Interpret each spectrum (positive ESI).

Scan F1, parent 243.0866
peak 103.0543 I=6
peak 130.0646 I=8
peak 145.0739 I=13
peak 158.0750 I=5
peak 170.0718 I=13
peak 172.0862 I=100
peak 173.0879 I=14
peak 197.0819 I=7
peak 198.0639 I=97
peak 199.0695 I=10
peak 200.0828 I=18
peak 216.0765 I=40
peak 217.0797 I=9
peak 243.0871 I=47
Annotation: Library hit: lumichrome; C12H10N4O2; [M+H]+; Cc1cc2nc3[nH]c(=O)[nH]c(=O)c3nc2cc1C. Retention 3.4 min.
Annotated peaks: 103.0543 C8H7+ | 130.0646 C9H8N+ | 170.0718 C10H8N3+ loss of C2H3NO2 | 172.0862 C10H10N3+ loss of C2HNO2 | 197.0819 C11H9N4+ loss of CH2O2 | 200.0828 C11H10N3O+ loss of HNCO | 216.0765 C11H10N3O2+ loss of HCN | 243.0871 precursor

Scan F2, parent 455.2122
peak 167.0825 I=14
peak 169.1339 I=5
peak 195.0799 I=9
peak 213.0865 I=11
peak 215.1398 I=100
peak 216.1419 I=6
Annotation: Likely formula C20H30N4O8 ([M+H]+, ion C20H31N4O8+). Class: Polypeptides. Retention 2.3 min.
Annotated peaks: 167.0825 C8H11N2O2+ | 169.1339 C9H17N2O+ | 195.0799 C14H11O+ | 213.0865 C9H13N2O4+ | 215.1398 C10H19N2O3+
Chance of each structure for C20H30N4O8 [M+H]+: 22% CC(C)C(NC(=O)C1CCCN1C(=O)C(CCC(=O)O)NC(=O)C1CCC(=O)N1)C(=O)O (in silico) | 78% not listed

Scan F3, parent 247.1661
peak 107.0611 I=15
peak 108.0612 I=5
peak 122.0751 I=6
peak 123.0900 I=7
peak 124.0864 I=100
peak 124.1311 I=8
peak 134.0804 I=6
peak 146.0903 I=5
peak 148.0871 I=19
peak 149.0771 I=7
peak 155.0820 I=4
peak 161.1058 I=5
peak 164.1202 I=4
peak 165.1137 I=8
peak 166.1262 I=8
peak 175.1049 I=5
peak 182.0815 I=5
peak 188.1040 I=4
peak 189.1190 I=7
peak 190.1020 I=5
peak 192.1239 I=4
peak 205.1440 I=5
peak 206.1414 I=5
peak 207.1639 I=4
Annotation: Composition C12H19N6+; not identified further. Retention 12.3 min.
Annotated peaks: 107.0611 C6H7N2+ | 124.0864 C6H10N3+ | 148.0871 C8H10N3+ loss of C4H9N3 | 165.1137 C8H13N4+ loss of C4H6N2 | 192.1239 C9H14N5+ loss of C3H5N | 205.1440 C11H17N4+ loss of CH2N2 | 206.1414 C10H16N5+ loss of C2H3N

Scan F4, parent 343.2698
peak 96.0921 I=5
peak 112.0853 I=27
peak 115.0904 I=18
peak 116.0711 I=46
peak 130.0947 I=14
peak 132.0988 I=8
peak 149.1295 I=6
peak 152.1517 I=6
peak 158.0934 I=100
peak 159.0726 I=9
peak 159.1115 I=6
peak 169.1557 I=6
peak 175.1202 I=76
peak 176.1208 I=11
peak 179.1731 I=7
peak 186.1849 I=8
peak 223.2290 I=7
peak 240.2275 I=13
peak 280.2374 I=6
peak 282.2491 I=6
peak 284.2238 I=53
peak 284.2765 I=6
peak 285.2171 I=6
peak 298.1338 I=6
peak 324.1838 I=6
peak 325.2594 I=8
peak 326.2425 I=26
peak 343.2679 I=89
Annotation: [M+H]+ of C17H34N4O3. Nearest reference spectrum Arg-C11:0, CCCCCCCCCCC(=O)NC(CCCN=C(N)N)C(=O)O; the fit is partial, so an isomer is as likely. Chain, branch and double-bond positions are not determined. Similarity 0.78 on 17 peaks. Retention 4.5 min.
Annotated peaks: 116.0711 C5H10NO2+ | 186.1849 C11H24NO+ | 280.2374 C16H30N3O+ loss of CH5NO2 | 284.2238 C16H30NO3+ loss of CH5N3 | 325.2594 C17H33N4O2+ loss of H2O | 326.2425 C17H32N3O3+ loss of NH3 | 343.2679 precursor

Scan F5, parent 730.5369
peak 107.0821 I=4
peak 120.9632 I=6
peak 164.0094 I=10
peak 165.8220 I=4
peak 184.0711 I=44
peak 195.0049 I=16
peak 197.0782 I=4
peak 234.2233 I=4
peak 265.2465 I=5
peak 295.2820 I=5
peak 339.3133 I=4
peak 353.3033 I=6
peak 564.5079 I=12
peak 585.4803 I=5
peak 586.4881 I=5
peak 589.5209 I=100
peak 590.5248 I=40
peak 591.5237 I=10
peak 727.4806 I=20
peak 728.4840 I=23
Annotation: Composition C40H77NO8P+; not identified further. Class: Glycerophospholipids. Retention 12.3 min.
Annotated peaks: 164.0094 C4H7NO4P+ | 195.0049 C5H8O6P+ | 234.2233 C16H28N+ | 353.3033 C22H41O3+ | 564.5079 C32H71NO4P+ | 589.5209 C38H69O4+

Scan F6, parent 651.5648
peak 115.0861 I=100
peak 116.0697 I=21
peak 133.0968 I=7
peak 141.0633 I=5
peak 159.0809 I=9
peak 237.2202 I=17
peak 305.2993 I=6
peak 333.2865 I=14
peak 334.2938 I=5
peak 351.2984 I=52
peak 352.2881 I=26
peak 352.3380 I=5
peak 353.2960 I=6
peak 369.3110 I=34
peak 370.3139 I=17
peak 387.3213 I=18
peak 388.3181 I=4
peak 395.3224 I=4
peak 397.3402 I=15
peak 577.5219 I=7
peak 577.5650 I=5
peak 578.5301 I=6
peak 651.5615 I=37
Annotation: Likely formula C39H74N2O5 ([M+H]+, ion C39H75N2O5+). Class: Carboxylic acids and derivatives. Retention 8.7 min.
Annotated peaks: 115.0861 C5H11N2O+ | 116.0697 C5H10NO2+ | 133.0968 C5H13N2O2+ | 159.0809 C11H11O+ | 237.2202 C16H29O+ | 334.2938 C18H40NO4+ | 351.2984 C21H39N2O2+ | 353.2960 C24H37N2+ | 369.3110 C21H41N2O3+ | 387.3213 C21H43N2O4+ | 397.3402 C23H45N2O3+ | 577.5219 C37H69O4+ loss of C2H6N2O | 577.5650 C37H73N2O2+ loss of C2H2O3 | 651.5615 precursor
Chance of each structure for C39H74N2O5 [M+H]+: 9% CCCCCCCCC=CCCCCCCCC(=O)OC(CCCCCCCCCCCCC)CC(=O)NC(CCCN)C(=O)O (in silico) | 7% CCCCCCCCC=CCCCCCCCC(=O)OC(CCCCCCCC)CCCCCCC(=O)NC(CCCN)C(=O)O | 84% not listed

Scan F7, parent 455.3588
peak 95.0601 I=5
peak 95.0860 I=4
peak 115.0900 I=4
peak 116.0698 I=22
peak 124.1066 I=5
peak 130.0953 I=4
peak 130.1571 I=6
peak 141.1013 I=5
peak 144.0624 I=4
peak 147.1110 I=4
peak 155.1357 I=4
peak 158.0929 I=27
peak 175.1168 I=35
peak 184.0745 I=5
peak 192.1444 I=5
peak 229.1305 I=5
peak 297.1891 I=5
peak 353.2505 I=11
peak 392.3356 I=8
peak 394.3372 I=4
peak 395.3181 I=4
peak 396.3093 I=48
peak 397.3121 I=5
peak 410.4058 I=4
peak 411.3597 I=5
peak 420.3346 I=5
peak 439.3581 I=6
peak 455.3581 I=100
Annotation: Composition C24H47N4O4+; not identified further. Class: Carboxylic acids and derivatives. Retention 5.6 min.
Annotated peaks: 95.0601 C5H7N2+ | 95.0860 C7H11+ | 116.0698 C5H10NO2+ | 141.1013 C7H13N2O+ | 158.0929 C6H12N3O2+ | 184.0745 C12H10NO+ | 396.3093 C23H42NO4+ loss of CH5N3 | 455.3581 precursor
Chance of each structure for C24H46N4O4 [M+H]+: 5% CCCCCCCCC(=O)CCCCCCCCC(=O)NC(CCCNC(=N)N)C(=O)O (in silico) | 5% CCCCCCCCCC(=O)CCCCCCCC(=O)NC(CCCNC(=N)N)C(=O)O (in silico) | 90% not listed

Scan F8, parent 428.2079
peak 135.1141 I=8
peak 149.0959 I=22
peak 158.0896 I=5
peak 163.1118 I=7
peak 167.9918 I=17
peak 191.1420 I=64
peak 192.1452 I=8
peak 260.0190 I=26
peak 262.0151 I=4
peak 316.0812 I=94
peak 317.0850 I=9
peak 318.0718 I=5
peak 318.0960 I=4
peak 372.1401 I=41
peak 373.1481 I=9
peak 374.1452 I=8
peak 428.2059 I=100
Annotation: Likely formula C25H33NOS2 ([M+H]+, ion C25H34NOS2+). Class: Benzothiazoles. Retention 8.6 min.
Annotated peaks: 149.0959 C10H13O+ | 163.1118 C11H15O+ | 191.1420 C13H19O+ | 260.0190 C13H10NOS2+ | 316.0812 C17H18NOS2+ | 318.0960 C17H20NOS2+ | 428.2059 precursor

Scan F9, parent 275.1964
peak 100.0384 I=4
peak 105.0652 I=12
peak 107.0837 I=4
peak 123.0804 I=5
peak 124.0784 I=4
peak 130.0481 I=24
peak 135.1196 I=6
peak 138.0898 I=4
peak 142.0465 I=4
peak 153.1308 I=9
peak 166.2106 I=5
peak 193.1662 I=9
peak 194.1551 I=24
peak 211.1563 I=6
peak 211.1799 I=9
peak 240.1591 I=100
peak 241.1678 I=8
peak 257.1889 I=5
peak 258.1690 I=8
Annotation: Likely formula C13H26N2O4 ([M+H]+, ion C13H27N2O4+). Class: Carboxylic acids and derivatives. Retention 3.6 min.
Annotated peaks: 100.0384 C4H6NO2+ | 105.0652 C3H9N2O2+ | 123.0804 C8H11O+ | 194.1551 C12H20NO+ loss of CH7NO3 | 211.1799 C12H23N2O+ loss of CH2O2 + H2O | 240.1591 C13H22NO3+ loss of H2O + NH3 | 258.1690 C13H24NO4+ loss of NH3
Chance of each structure for C13H26N2O4 [M+H]+: 24% CCCCCCCC(O)CC(=O)NC(CN)C(=O)O (in silico) | 76% not listed

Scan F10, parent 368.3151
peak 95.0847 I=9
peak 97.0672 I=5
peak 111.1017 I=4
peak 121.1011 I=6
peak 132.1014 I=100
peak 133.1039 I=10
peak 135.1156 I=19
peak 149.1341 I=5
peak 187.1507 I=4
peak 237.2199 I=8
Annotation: Likely formula C22H41NO3 ([M+H]+, ion C22H42NO3+). Retention 7.8 min.
Annotated peaks: 95.0847 C7H11+ | 121.1011 C9H13+ | 132.1014 C6H14NO2+ | 135.1156 C10H15+ | 237.2199 C16H29O+

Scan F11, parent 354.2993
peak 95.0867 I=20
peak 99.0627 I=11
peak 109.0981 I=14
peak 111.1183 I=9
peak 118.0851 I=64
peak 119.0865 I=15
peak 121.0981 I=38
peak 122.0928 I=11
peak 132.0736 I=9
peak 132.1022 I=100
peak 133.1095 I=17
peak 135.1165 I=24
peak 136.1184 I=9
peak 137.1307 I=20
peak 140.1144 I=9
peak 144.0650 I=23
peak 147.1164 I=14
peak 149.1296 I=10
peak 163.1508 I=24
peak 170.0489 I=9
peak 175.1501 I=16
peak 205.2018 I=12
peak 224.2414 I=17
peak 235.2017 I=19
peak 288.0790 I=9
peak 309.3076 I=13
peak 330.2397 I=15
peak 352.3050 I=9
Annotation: Composition C21H40NO3+; not identified further. Retention 7.0 min.
Annotated peaks: 95.0867 C7H11+ | 118.0851 C5H12NO2+ | 132.1022 C6H14NO2+ | 135.1165 C10H15+ | 144.0650 C6H10NO3+ | 147.1164 C11H15+

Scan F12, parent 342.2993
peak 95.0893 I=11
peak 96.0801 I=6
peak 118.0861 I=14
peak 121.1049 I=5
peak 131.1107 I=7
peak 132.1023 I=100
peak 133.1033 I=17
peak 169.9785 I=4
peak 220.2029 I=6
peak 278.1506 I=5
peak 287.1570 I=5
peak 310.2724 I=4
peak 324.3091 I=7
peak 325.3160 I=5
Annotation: Likely formula C20H39NO3 ([M+H]+, ion C20H40NO3+). Class: Carboxylic acids and derivatives. Retention 7.7 min.
Annotated peaks: 96.0801 C6H10N+ | 118.0861 C5H12NO2+ | 132.1023 C6H14NO2+ | 310.2724 C19H36NO2+ loss of CH4O

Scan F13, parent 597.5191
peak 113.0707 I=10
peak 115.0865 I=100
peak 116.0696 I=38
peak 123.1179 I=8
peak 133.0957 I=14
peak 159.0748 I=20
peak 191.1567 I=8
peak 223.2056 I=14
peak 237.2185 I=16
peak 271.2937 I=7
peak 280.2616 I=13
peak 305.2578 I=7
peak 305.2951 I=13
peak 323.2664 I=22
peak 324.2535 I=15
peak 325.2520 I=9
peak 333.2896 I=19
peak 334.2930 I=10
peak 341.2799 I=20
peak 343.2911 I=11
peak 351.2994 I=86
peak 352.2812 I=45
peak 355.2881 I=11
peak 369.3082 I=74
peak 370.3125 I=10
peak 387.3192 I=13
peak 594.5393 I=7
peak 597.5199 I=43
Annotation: Likely formula C35H68N2O5 ([M+H]+, ion C35H69N2O5+). Class: Carboxylic acids and derivatives. Retention 9.3 min.
Annotated peaks: 113.0707 C5H9N2O+ | 115.0865 C5H11N2O+ | 116.0696 C5H10NO2+ | 123.1179 C9H15+ | 133.0957 C5H13N2O2+ | 223.2056 C15H27O+ | 280.2616 C18H34NO+ | 305.2578 C19H33N2O+ | 305.2951 C20H37N2+ | 323.2664 C19H35N2O2+ | 324.2535 C19H34NO3+ | 325.2520 C23H33O+ | 334.2930 C18H40NO4+ | 341.2799 C19H37N2O3+ | 351.2994 C21H39N2O2+ | 369.3082 C21H41N2O3+ | 387.3192 C21H43N2O4+
Chance of each structure for C35H68N2O5 [M+H]+: 16% CCCCCCCCCCCCCC(=O)OC(CCCCCCCCCCCCC)CC(=O)NC(CCCN)C(=O)O (in silico) | 84% not listed

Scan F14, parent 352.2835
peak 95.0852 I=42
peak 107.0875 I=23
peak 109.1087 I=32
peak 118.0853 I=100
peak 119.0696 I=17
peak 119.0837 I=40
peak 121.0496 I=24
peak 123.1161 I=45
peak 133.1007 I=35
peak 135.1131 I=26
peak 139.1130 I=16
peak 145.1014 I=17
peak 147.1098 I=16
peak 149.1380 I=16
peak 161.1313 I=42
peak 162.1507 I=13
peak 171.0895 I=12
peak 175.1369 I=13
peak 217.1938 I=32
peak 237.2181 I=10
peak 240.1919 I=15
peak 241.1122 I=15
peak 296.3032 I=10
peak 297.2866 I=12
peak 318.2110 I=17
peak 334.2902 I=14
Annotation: Likely formula C21H37NO3 ([M+H]+, ion C21H38NO3+). Retention 5.7 min.
Annotated peaks: 95.0852 C7H11+ | 118.0853 C5H12NO2+ | 119.0696 C5H11O3+ | 123.1161 C9H15+ | 133.1007 C10H13+ | 139.1130 C9H15O+ | 145.1014 C11H13+ | 161.1313 C12H17+ | 217.1938 C16H25+

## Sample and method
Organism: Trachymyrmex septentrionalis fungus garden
Acquired on: maXis
Sample: latitude and longitude as deposited: 34.92 N, 79.35 W; material: fungus garden; extract: dichloromethane-methanol 2:1; method: reverse phase C18, ESI positive, maXis Q-TOF
Data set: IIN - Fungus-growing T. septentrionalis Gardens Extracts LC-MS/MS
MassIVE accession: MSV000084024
